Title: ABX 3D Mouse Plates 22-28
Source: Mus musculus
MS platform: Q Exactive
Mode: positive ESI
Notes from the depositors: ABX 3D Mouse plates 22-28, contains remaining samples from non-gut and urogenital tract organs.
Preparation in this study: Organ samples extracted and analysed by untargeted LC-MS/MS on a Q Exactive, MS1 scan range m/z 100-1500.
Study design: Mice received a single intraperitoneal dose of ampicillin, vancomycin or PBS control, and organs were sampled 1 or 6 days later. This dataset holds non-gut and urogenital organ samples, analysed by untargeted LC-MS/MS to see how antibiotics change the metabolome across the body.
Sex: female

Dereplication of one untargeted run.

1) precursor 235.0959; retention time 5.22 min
{"data": [[235.0965,100,"precursor"],[174.0672,46,"C11H10O2+•"],[81.0699,9,"C6H9+"],[105.0697,8,"C8H9+"],[220.0725,8,"C12H12O4+•"],[84.9597,7],[128.8650,6],[143.0024,6],[129.0696,6,"C10H9+"]]}
-> Composition C13H15O4+; not identified further.
Structure candidates for C13H14O4 [M+H]+, most likely first: 3,5-dimethoxy-2-methylnaphthalene-1,4-diol, COc1c(C)c(O)c2cccc(OC)c2c1O: 11%; Nectriapyrone B, COc1cc2c(C)c(C)oc(=O)c2c(O)c1C: 6%; something else: 83%

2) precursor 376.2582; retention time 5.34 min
{"data": [[376.2587,100,"precursor"],[302.1852,16,"C17H24N3O2+"],[57.0703,13,"C4H9+"],[293.1845,8,"C16H25N2O3+"],[209.1280,8,"C11H17N2O2+"],[292.2008,6,"C16H26N3O2+"],[275.1746,3,"C16H23N2O2+"],[358.2472,2,"C21H32N3O2+"],[218.1288,2,"C12H16N3O+"],[210.1122,1,"C11H16NO3+"]]}
-> Composition C21H34N3O3+; not identified further. Likely class: Benzene and substituted derivatives.

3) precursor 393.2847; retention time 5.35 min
{"data": [[376.2587,100,"C21H34N3O3+"],[93.0698,10,"C7H9+"],[377.2611,5],[184.0720,5,"C7H10N3O3+"],[352.1873,4],[79.0541,4],[145.1002,4],[351.1847,3],[302.1854,3],[81.0698,3]]}
-> Ion formula probably C21H37N4O3+.
Structure candidates for C21H33N3O3 [M+NH4]+, most likely first: CC(C)(C)C(=O)Nc1cc(NC(=O)C(C)(C)C)cc(NC(=O)C(C)(C)C)c1: 21%; something else: 79%

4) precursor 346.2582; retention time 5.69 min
{"data": [[189.1118,100,"C9H17O4+"],[125.0958,88,"C8H13O+"],[97.1010,69,"C7H13+"],[277.2151,38],[99.0803,31,"C6H11O+"],[107.0851,29,"C8H11+"],[71.0856,26,"C5H11+"],[171.1013,25,"C9H15O3+"],[83.0855,21,"C6H11+"],[81.0699,19,"C6H9+"]]}
-> Composition C18H36NO5+; not identified further.

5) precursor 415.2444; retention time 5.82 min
{"data": [[415.2451,100,"precursor"],[119.0853,49,"C9H11+"],[120.0886,3],[184.0727,2],[371.3634,1],[115.0736,1],[392.2592,1]]}
-> Composition C23H36NaO5+; not identified further. This ion alone may not settle the call.

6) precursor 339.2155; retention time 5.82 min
{"data": [[289.1783,100,"C18H25O3+"],[159.0800,78,"C11H11O+"],[271.1693,57,"C18H23O2+"],[57.0339,53,"C3H5O+"],[81.0698,50,"C6H9+"],[233.1533,49,"C15H21O2+"],[97.1012,47,"C7H13+"],[97.0647,40,"C6H9O+"],[93.0697,38,"C7H9+"],[135.0803,37,"C9H11O+"]]}
-> Composition C19H31O5+; not identified further.

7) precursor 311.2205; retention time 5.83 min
{"data": [[293.2102,100,"C18H29O3+"],[151.1116,66,"C10H15O+"],[95.0854,65,"C7H11+"],[125.0959,49,"C8H13O+"],[67.0545,44,"C5H7+"],[97.1011,43,"C7H13+"],[137.0958,40,"C9H13O+"],[71.0857,35,"C5H11+"],[195.1376,32],[81.0700,32,"C6H9+"]]}
-> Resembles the [M+H]+ spectrum of FA 18:2;O (m/z 297.2424); the precursor differs by +O -H2. Ion C18H31O4+, neutral C18H30O4. Most simply CH2 oxidized to a carbonyl, position undetermined. Treat the relationship as a lead only.

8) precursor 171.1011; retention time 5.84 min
{"data": [[97.1010,100,"C7H13+"],[55.0547,95,"C4H7+"],[83.0855,85,"C6H11+"],[148.9769,60],[89.0708,58],[72.0445,44],[125.0959,33,"C8H13O+"],[107.0852,23,"C8H11+"],[79.0542,23,"C6H7+"],[130.9661,21]]}
-> Composition C9H15O3+; not identified further. Likely class: Lactones.

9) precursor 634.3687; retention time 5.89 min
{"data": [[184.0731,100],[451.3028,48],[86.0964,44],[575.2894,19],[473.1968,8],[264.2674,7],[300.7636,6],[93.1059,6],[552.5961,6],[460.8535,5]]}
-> No annotation.

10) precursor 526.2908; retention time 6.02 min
{"data": [[62.0604,100,"C2H8NO+"],[385.2733,75,"C25H37O3+"],[93.0698,34,"C7H9+"],[67.0545,32,"C5H7+"],[91.0541,31,"C7H7+"],[79.0543,29,"C6H7+"],[105.0697,29,"C8H9+"],[81.0699,26,"C6H9+"],[131.0851,22,"C10H11+"],[119.0851,21,"C9H11+"]]}
-> Composition C27H45NO7P+; not identified further. Likely class: Glycerophospholipids.

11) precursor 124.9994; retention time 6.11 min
{"data": [[124.9996,100,"precursor"],[98.9840,72,"H4O4P+"],[84.9596,51],[116.9717,13],[102.9700,8],[83.9298,7],[102.9481,7],[119.9507,5],[84.9376,4],[115.9639,4]]}
-> Composition C2H6O4P+; not identified further. Possibly formed in the source.

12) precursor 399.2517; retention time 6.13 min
{"data": [[57.0339,100,"C3H5O+"],[91.0541,75,"C7H7+"],[117.0696,65,"C9H9+"],[131.0852,59,"C10H11+"],[79.0543,52,"C6H7+"],[93.0697,51,"C7H9+"],[143.0855,50,"C11H11+"],[105.0697,49,"C8H9+"],[67.0544,43,"C5H7+"],[129.0695,42,"C10H9+"]]}
-> Composition C25H35O4+; not identified further.

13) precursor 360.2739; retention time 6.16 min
{"data": [[81.0699,100,"C6H9+"],[67.0545,95,"C5H7+"],[93.0696,90,"C7H9+"],[95.0853,84,"C7H11+"],[109.1009,81,"C8H13+"],[91.0542,73,"C7H7+"],[105.0696,69,"C8H9+"],[119.0851,67,"C9H11+"],[69.0700,64,"C5H9+"],[131.0849,58,"C10H11+"]]}
-> Likely formula C19H34O5 ([M+NH4]+, ion C19H38NO5+). Likely class: Fatty Acyls.

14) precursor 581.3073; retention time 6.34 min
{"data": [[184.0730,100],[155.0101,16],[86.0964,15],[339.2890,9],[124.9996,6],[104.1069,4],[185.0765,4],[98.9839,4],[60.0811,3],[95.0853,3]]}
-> No confident match or formula.

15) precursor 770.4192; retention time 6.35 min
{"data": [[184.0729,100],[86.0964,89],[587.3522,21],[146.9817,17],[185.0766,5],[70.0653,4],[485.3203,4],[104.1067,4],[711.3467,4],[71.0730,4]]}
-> Not annotated.

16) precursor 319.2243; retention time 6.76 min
{"data": [[319.2238,100,"precursor"],[81.0698,13,"C6H9+"],[121.0642,12,"C8H9O+"],[67.0544,11,"C5H7+"],[95.0853,10,"C7H11+"],[191.1419,10,"C13H19O+"],[93.0697,8,"C7H9+"],[137.0594,7,"C8H9O2+"],[79.0543,3,"C6H7+"],[301.2152,3]]}
-> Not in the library, but it fragments like FA 18:4 offset by +42.0106 = +C2H2O. Ion C20H31O3+, neutral C20H30O3. Treat the relationship as a lead only.

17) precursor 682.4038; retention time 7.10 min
{"data": [[184.0731,100],[86.0964,58,"C5H12N+"],[499.3403,35],[146.9817,17,"C2H5NaO4P+"],[623.3320,8,"C31H53NaO9P+"],[185.0759,4],[592.8250,4],[85.0277,4],[104.1068,3],[490.4498,3]]}
-> Composition C34H62NNaO9P+; not identified further. Likely class: Glycerophospholipids.

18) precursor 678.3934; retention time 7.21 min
{"data": [[184.0730,100,"C5H15NO4P+"],[537.3780,20,"C31H53O7+"],[151.0748,18,"C9H11O2+"],[137.0594,17,"C8H9O2+"],[86.0964,12,"C5H12N+"],[105.0696,11,"C8H9+"],[185.0762,11],[95.0854,11,"C7H11+"],[133.0644,10,"C9H9O+"],[81.0698,9,"C6H9+"]]}
-> Composition C33H61NO11P+; not identified further. Likely class: Glycerophospholipids.

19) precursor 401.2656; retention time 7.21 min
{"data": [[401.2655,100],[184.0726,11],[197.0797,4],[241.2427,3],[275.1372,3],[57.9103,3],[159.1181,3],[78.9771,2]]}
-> No annotation.

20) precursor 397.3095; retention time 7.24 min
{"data": [[397.3095,100,"precursor"],[351.3037,76,"C26H39+"],[185.1321,54,"C14H17+"],[239.1792,51,"C18H23+"],[199.1477,43,"C15H19+"],[285.1842,42,"C19H25O2+"],[95.0852,39,"C7H11+"],[71.0857,37,"C5H11+"],[81.0699,34,"C6H9+"],[145.1007,33,"C11H13+"]]}
-> Composition C27H41O2+; not identified further. Likely class: Steroids and steroid derivatives.
